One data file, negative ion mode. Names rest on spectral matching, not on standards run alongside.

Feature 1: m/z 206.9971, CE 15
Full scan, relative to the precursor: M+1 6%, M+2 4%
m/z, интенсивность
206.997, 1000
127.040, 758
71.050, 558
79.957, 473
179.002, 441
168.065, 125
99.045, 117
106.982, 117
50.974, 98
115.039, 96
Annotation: Likely formula C6H8O6S ([M-H]-, ion C6H7O6S-). Observed at 1.9 min.
Peak assignments: 71.050 C4H7O- loss of C2O5S; 99.045 C5H7O2- loss of CO4S; 106.982 C2H3O3S- loss of C4H4O3; 127.040 C6H7O3- loss of SO3; 179.002 C5H7O5S- loss of CO; 206.997 C6H7O6S- precursor
Structure candidates for C6H8O6S [M-H]-, most likely first: 0.15 furaneol sulfate, CC1=C(OS(=O)(=O)O)C(=O)C(C)O1; 0.85 not listed

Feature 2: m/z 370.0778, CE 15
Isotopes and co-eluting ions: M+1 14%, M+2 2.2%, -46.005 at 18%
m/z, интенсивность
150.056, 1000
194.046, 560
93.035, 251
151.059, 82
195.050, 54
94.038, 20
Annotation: The ion is C15H16NO10-. Observed at 2.0 min.
Peak assignments: 93.035 C6H5O-; 150.056 C8H8NO2-; 194.046 C9H8NO4- loss of C6H8O6

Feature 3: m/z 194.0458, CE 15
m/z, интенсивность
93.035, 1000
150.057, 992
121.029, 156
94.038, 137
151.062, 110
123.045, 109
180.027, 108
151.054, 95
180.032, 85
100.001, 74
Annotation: Level 3: C9H9NO4 | [M-H]- | m-Hydroxyhippuric acid or isomer | c1(C(=O)NCC(=O)O)cccc(O)c1 The isomer Salicyluric acid (O=C(O)CNC(=O)c1ccccc1O) fits about as well. Possibly an in-source product of scan 2. Observed at 2.0 min.
Peak assignments: 93.035 C6H5O- loss of C3H3NO3; 121.029 C7H5O2- loss of C2H3NO2; 123.045 C7H7O2- loss of C2HNO2; 150.057 C8H8NO2- loss of CO2

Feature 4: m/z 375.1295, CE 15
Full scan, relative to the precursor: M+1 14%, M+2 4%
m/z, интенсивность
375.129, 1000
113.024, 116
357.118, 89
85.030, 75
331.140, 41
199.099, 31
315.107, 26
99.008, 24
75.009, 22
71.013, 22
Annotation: The ion is C16H23O10-. Observed at 2.1 min.
Peak assignments: 71.013 C3H3O2-; 75.009 C2H3O3-; 85.030 C4H5O2-; 99.008 C4H3O3-; 113.024 C5H5O3-; 199.099 C10H15O4- loss of C6H8O6; 315.107 C14H19O8- loss of C2H4O2; 331.140 C15H23O8- loss of CO2; 357.118 C16H21O9- loss of H2O; 375.129 C16H23O10- precursor

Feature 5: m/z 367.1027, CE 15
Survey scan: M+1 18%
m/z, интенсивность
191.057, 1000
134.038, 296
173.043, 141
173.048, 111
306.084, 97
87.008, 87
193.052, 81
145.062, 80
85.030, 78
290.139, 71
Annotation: Level 3: C17H20O9 | [M-H]- | 3-O-Feruloylquinic acid or isomer | COc1cc(C=CC(=O)OC2CC(O)(C(=O)O)CC(O)C2O)ccc1O Could also be 4-Feruloylquinic acid (COc1cc(C=CC(=O)OC2C(O)CC(O)(C(=O)O)CC2O)ccc1O). Observed at 2.5 min.
Peak assignments: 85.030 C4H5O2-; 87.008 C3H3O3-; 191.057 C7H11O6- loss of C10H8O3; 193.052 C10H9O4- loss of C7H10O5

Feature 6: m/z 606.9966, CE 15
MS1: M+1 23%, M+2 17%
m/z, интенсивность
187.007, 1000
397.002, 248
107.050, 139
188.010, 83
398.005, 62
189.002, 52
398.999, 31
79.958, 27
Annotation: No annotation. Observed at 2.8 min.

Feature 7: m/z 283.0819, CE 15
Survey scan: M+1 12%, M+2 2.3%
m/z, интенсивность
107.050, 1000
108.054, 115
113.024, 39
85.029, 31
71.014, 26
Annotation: Formula C13H16O7, ion [M-H]-. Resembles P-cresol glucuronide (Cc1ccc(OC2OC(C(=O)O)C(O)C(O)C2O)cc1) but not peak for peak; possibly an isomer. Observed at 2.9 min.
Peak assignments: 71.014 C3H3O2-; 85.029 C4H5O2- loss of C9H10O5; 107.050 C7H7O- loss of C6H8O6

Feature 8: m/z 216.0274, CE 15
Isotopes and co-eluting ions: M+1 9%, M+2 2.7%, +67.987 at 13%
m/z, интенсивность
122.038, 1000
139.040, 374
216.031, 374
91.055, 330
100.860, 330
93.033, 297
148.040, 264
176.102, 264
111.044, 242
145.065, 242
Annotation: Likely formula C9H9NO4 ([M+Na-2H]-, ion C9H7NNaO4-). Another ion of the same compound would help confirm this. Observed at 3.1 min.
Peak assignments: 91.055 C7H7- loss of C2NNaO4; 111.044 C6H7O2- loss of C3NNaO2; 139.040 C7H7O3- loss of C2NNaO; 148.040 C8H6NO2- loss of CHNaO2

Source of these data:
Instrument: Waters SYNAPT G2-S
